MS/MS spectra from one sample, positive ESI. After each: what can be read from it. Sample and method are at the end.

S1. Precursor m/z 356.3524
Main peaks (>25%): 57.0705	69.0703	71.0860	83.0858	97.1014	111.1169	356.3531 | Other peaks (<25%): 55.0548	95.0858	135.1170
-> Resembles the [M+H]+ spectrum of FA 22:1 (m/z 339.3258); the precursor differs by +H3N. Ion formula C22H46NO2+. Suggests ammonia added, most simply the ammonium adduct of the same compound. The scaffold is a hypothesis. Retention 7.4 min.
Peak formulas, by exact mass: 356.3531 = C22H46NO2+ (precursor); 135.1170 = C10H15+; 111.1169 = C8H15+; 97.1014 = C7H13+; 95.0858 = C7H11+; 83.0858 = C6H11+; 71.0860 = C5H11+; 69.0703 = C5H9+; 57.0705 = C4H9+; 55.0548 = C4H7+

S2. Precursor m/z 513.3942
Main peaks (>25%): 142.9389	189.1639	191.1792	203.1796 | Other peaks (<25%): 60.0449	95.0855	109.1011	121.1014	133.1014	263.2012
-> The ion is C33H53O4+. Likely class: Prenol lipids. (p = 1.00). Retention 7.0 min.
Peak formulas, by exact mass: 263.2012 = C17H27O2+; 203.1796 = C15H23+; 191.1792 = C14H23+; 189.1639 = C14H21+; 133.1014 = C10H13+; 121.1014 = C9H13+; 109.1011 = C8H13+; 95.0855 = C7H11+

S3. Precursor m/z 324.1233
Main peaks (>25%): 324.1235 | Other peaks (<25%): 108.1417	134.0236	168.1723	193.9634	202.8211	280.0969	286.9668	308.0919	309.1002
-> The ion is C19H18NO4+. (p = 0.97). Retention 7.9 min.
Peak formulas, by exact mass: 324.1235 = C19H18NO4+ (precursor); 309.1002 = C18H15NO4+•; 308.0919 = C18H14NO4+ (CH4 lost); 280.0969 = C17H14NO3+ (C2H4O lost); 134.0236 = C7H4NO2+

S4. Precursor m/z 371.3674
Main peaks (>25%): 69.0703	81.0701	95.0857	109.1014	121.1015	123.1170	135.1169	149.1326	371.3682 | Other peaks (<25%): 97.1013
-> The ion is C27H47+. Likely class: Steroids and steroid derivatives. (p = 1.00). Retention 8.1 min.
Peak formulas, by exact mass: 371.3682 = C27H47+ (precursor); 149.1326 = C11H17+; 135.1169 = C10H15+; 123.1170 = C9H15+; 121.1015 = C9H13+; 109.1014 = C8H13+; 97.1013 = C7H13+; 95.0857 = C7H11+; 81.0701 = C6H9+; 69.0703 = C5H9+

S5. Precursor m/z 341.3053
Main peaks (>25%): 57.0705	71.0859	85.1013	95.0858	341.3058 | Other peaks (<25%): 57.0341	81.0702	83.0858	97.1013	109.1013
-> The ion is C21H41O3+. Likely class: Glycerolipids. (p = 1.00). Retention 6.9 min.
Peak formulas, by exact mass: 341.3058 = C21H41O3+ (precursor); 109.1013 = C8H13+; 97.1013 = C7H13+; 95.0858 = C7H11+; 85.1013 = C6H13+; 83.0858 = C6H11+; 81.0702 = C6H9+; 71.0859 = C5H11+; 57.0705 = C4H9+; 57.0341 = C3H5O+

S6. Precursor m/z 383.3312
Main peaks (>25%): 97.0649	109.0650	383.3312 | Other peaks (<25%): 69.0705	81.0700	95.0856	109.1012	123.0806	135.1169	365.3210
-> Level 3: related to the [M+H]+ ion of Brassicasterol, CC(C)C(C)C=CC(C)C1CCC2C3CC=C4CC(O)CCC4(C)C3CCC12C, with -CH4 (-16.0313 Da). That gives C27H42O ([M+H]+). Treat the relationship as a lead only. Retention 7.6 min.
Peak formulas, by exact mass: 383.3312 = C27H43O+ (precursor); 365.3210 = C27H41+ (H2O lost); 135.1169 = C10H15+; 123.0806 = C8H11O+; 109.0650 = C7H9O+; 97.0649 = C6H9O+; 95.0856 = C7H11+; 81.0700 = C6H9+; 69.0705 = C5H9+

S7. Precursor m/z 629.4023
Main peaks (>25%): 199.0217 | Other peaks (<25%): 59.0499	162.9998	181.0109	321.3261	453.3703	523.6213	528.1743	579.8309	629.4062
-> Likely formula C35H58O8 ([M+Na]+, ion C35H58NaO8+). (p = 0.92). Retention 7.2 min.
Ranked candidates for C35H58O8 [M+Na]+: 0.14 Cc1c(C)c2c(c(C)c1OC1OC(C(=O)O)C(O)C(O)C1O)CCC(C)(CCCC(C)CCCC(C)CCCC(C)C)O2 (in silico); 0.86 other
Peak formulas, by exact mass: 629.4062 = C35H58NaO8+ (precursor); 453.3703 = C29H50NaO2+; 199.0217 = C6H8NaO6+; 181.0109 = C6H6NaO5+; 162.9998 = C6H4NaO4+; 59.0499 = C3H7O+

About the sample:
Species: Homo sapiens
MS platform: Q Exactive
This injection: extract: ethanol-water (9:1); treatment: bacteriophage therapy with antibiotics; material: feces swab; time: day 5; method: C18 reverse phase, positive ESI, Q Exactive; clinical group: Staphylococcus aureus device infection
Study: Bacteriophage
